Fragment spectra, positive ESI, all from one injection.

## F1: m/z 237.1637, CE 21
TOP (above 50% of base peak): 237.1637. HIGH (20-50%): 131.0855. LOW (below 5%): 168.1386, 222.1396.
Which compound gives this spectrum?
Ion formula C18H21+; adduct and structure open. (p = 0.97). Elutes at 1041 s.
Peaks:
- m/z 237.1637 precursor
- m/z 131.0855 C10H11+

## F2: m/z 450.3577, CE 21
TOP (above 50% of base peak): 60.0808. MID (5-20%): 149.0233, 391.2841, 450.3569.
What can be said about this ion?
Ion formula C27H48NO4+; adduct and structure open. (p = 0.97). Elutes at 1042 s.
Peaks:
- m/z 450.3569 precursor
- m/z 391.2841 C24H39O4+ loss of C3H9N
- m/z 149.0233 C8H5O3+
- m/z 60.0808 C3H10N+

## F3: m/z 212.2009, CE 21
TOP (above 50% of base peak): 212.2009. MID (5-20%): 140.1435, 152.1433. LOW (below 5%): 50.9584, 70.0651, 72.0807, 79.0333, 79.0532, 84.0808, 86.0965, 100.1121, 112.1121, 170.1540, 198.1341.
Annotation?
Ion formula C13H26NO+; adduct and structure open. (p = 0.99). Elutes at 1043 s.
Peaks:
- m/z 212.2009 precursor
- m/z 170.1540 C10H20NO+ loss of C3H6
- m/z 152.1433 C10H18N+ loss of C3H8O
- m/z 140.1435 C9H18N+ loss of C4H8O
- m/z 112.1121 C7H14N+
- m/z 100.1121 C6H14N+
- m/z 86.0965 C5H12N+
- m/z 84.0808 C5H10N+
- m/z 72.0807 C4H10N+
- m/z 70.0651 C4H8N+

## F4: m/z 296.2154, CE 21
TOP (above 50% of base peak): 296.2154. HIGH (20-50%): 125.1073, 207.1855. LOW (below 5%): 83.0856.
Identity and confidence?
Precursor ion composition C16H30N3S+; no structure assigned. Elutes at 1043 s.
Peaks:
- m/z 296.2154 precursor
- m/z 207.1855 C13H23N2+ loss of C3H7NS
- m/z 125.1073 C7H13N2+

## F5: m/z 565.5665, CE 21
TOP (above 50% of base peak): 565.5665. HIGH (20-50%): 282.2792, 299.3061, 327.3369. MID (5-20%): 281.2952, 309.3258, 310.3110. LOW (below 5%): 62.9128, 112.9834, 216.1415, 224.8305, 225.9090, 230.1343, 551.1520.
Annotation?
Ion formula C36H73N2O2+; adduct and structure open. (p = 1.00). Elutes at 1044 s.
Peaks:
- m/z 565.5665 precursor
- m/z 327.3369 C20H43N2O+
- m/z 310.3110 C20H40NO+
- m/z 309.3258 C20H41N2+
- m/z 299.3061 C18H39N2O+
- m/z 282.2792 C18H36NO+
- m/z 281.2952 C18H37N2+

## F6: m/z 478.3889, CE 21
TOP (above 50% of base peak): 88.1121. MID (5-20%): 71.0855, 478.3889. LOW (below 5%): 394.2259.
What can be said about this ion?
Ion formula C29H52NO4+; adduct and structure open. Likely class: Steroids and steroid derivatives. (p = 0.91). Elutes at 1046 s.
Peaks:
- m/z 478.3889 precursor
- m/z 88.1121 C5H14N+
- m/z 71.0855 C5H11+

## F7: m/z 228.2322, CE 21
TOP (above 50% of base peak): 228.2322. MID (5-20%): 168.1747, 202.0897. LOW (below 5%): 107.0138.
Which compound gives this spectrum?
Ion formula C14H30NO+; adduct and structure open. (p = 0.98). Elutes at 1046 s.
Peaks:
- m/z 228.2322 precursor
- m/z 168.1747 C11H22N+ loss of C3H8O

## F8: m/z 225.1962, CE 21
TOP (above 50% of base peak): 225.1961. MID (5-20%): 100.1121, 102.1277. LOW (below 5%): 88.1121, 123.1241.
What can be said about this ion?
Dicyclohexylurea, O=C(NC1CCCCC1)NC1CCCCC1; C13H24N2O, [M+H]+. No standard was run. Likely class: Organic carbonic acids and derivatives. (p = 0.92). Elutes at 1047 s.
Peaks:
- m/z 225.1961 precursor
- m/z 102.1277 C6H16N+
- m/z 100.1121 C6H14N+ (*NC1CCCCC1)
- m/z 88.1121 C5H14N+
Possible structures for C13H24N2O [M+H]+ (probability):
- Dicyclohexylurea, O=C(NC1CCCCC1)NC1CCCCC1, p=0.92
- something else, p=0.08

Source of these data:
Organism: Homo sapiens; human cytomegalovirus
Acquired on: Thermo Orbitrap Exploris 240
Preparation in this study: Cells scraped in cold 50% methanol, two chloroform extractions, dried under nitrogen, resuspended in chloroform:methanol:isopropanol 1:1:1. Reversed-phase Kinetex C18 LC, Orbitrap Exploris 240, positive mode.
Material: cultured primary fibroblast cells
Strain: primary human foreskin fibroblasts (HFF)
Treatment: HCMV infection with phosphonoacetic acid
Method: positive mode, reversed phase C18
Time: 72 hours post infection
Dose: 100 ug/mL
Project: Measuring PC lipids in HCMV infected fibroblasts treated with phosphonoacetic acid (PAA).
